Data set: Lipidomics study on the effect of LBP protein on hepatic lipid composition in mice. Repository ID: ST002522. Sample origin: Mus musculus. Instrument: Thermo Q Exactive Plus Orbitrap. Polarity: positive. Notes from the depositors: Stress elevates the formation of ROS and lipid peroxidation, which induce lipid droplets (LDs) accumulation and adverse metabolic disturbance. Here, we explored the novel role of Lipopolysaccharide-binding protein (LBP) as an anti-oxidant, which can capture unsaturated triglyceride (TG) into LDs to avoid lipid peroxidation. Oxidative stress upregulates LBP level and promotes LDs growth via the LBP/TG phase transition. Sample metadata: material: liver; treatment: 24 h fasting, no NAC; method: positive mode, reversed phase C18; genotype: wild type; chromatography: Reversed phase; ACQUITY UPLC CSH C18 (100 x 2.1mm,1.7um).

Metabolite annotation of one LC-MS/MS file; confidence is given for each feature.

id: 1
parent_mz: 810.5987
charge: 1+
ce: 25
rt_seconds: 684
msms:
  184.0729: 1000  # C5H15NO4P+
  810.5988: 55  # C46H85NO8P+ (precursor)
  86.0968: 43  # C5H12N+
  124.9996: 22
Call: Ion C46H85NO8P+, likely [M+H]+ of C46H84NO8P; structure open.

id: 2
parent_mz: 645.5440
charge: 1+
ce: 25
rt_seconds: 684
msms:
  645.5443: 1000  # C41H73O5+ (precursor)
  339.2885: 613  # C21H39O3+
  289.2517: 461  # C20H33O+
  363.2884: 348  # C23H39O3+
  627.5320: 315
  95.0858: 198  # C7H11+
  81.0703: 166  # C6H9+
  109.1013: 135  # C8H13+
  553.4965: 125  # C38H65O2+ loss of C3H8O3
  271.2411: 123
  135.1166: 118  # C10H15+
  121.1011: 118  # C9H13+
  262.2524: 95
  83.0860: 84  # C6H11+
  97.1014: 84  # C7H13+
  177.1635: 75  # C13H21+
  263.2557: 72
  107.0856: 72  # C8H11+
  345.2769: 70
  149.1322: 68  # C11H17+
  163.1478: 68  # C12H19+
  123.1168: 63  # C9H15+
  571.5068: 62  # C38H67O3+ loss of C3H6O2
  93.0701: 60  # C7H9+
  191.1791: 58  # C14H23+
  173.1325: 53  # C13H17+
  131.0853: 47  # C10H11+
  145.1008: 44  # C11H13+
  265.2498: 44
  133.1009: 43  # C10H13+
  367.3209: 42  # C23H43O3+
  137.1322: 41  # C10H17+
  187.1479: 40  # C14H19+
  159.1162: 39  # C12H15+
  119.0855: 39  # C9H11+
  261.2208: 38  # C18H29O+
Call: Ion C41H73O5+, likely [M+H]+ of C41H72O5; structure open.

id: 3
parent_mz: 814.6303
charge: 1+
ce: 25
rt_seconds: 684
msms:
  184.0729: 1000  # C5H15NO4P+
  814.6343: 51  # C46H89NO8P+ (precursor)
  86.0968: 38
  185.0763: 38
  197.0805: 24
  124.9997: 20
Call: phosphatidylcholine; PC 38:2; C46H88NO8P; [M+H]+. Only the total of carbons and double bonds is known.

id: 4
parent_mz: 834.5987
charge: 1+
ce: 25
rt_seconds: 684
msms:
  184.0729: 1000  # C5H15NO4P+
  834.6003: 69  # C48H85NO8P+ (precursor)
  86.0968: 46  # C5H12N+
Call: [M+H]+ of PC 40:6, C48H84NO8P.

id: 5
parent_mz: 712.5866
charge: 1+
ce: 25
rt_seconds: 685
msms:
  365.3040: 1000  # C23H41O3+
  339.2895: 207  # C21H39O3+
  81.0704: 206  # C6H9+
  95.0857: 206  # C7H11+
  387.2875: 155
  109.1014: 146  # C8H13+
  121.1011: 141  # C9H13+
  391.3195: 109  # C25H43O3+
  93.0702: 109  # C7H9+
  295.2407: 102
  83.0859: 90  # C6H11+
  131.0854: 87  # C10H11+
  133.1008: 85  # C10H13+
  135.1169: 84  # C10H15+
  677.5510: 84  # C45H73O4+ loss of H2O + NH3
  119.0855: 81  # C9H11+
  313.2504: 80
  107.0858: 79  # C8H11+
  337.2741: 71  # C21H37O3+
  145.1010: 66  # C11H13+
  91.0545: 65  # C7H7+
  203.1786: 64
  123.1166: 62  # C9H15+
  147.1167: 62  # C11H15+
  159.1168: 60  # C12H15+
  105.0700: 56  # C8H9+
  97.1015: 55  # C7H13+
  161.1323: 52  # C12H17+
  389.3037: 51
  79.0547: 49  # C6H7+
  149.1322: 48  # C11H17+
  173.1323: 48  # C13H17+
  171.1160: 47
  413.3002: 46
  175.1481: 45  # C13H19+
  117.0700: 43  # C9H9+
Call: Level 3: DG 20:2_22:5 | C45H74O5 | [M+NH4]+.

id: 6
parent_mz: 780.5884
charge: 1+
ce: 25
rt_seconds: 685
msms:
  389.3039: 1000  # C25H41O3+
  392.2912: 247  # C24H40O4+•
  81.0703: 70  # C6H9+
  95.0858: 70  # C7H11+
  294.3149: 70  # C20H40N+
  184.0729: 61  # C5H15NO4P+
  307.2986: 57  # C21H39O+
  121.1011: 53  # C9H13+
  93.0701: 47  # C7H9+
  639.5707: 39
  107.0855: 39
  109.1013: 36
  135.1166: 36
  79.0546: 34
  91.0546: 32
  119.0854: 31
  105.0701: 30
  133.1010: 29
  597.4849: 28
  83.0859: 22
Call: The ion is C45H83NO7P+.

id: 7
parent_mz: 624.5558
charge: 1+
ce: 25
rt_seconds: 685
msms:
  327.2885: 1000  # C20H39O3+
  337.2726: 886
  589.5182: 772  # C38H69O4+ loss of H2O + NH3
  339.2885: 217  # C21H39O3+
  325.2725: 195
  95.0858: 149  # C7H11+
  81.0703: 126  # C6H9+
  109.1012: 103  # C8H13+
  83.0859: 92  # C6H11+
  123.1167: 73  # C9H15+
  263.2362: 71  # C18H31O+
  97.1016: 70  # C7H13+
  121.1012: 42  # C9H13+
  245.2270: 41  # C18H29+
  135.1166: 39
  301.2357: 34
  85.1014: 34
  93.0700: 34
  137.1321: 32
  79.0545: 26
  111.1169: 26
  149.1324: 24
  107.0854: 24
  151.1478: 23
  163.1479: 23
  91.0544: 22
  119.0854: 21
  271.2613: 20
Call: Level 3: DG 17:0_18:2 | C38H70O5 | [M+NH4]+. Double-bond positions are not determined.

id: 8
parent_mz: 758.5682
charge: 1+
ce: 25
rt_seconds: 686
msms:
  184.0729: 1000  # C5H15NO4P+
  758.5681: 51  # C42H81NO8P+ (precursor)
  86.0968: 39
Call: [M+H]+ of PC 34:2, C42H80NO8P.
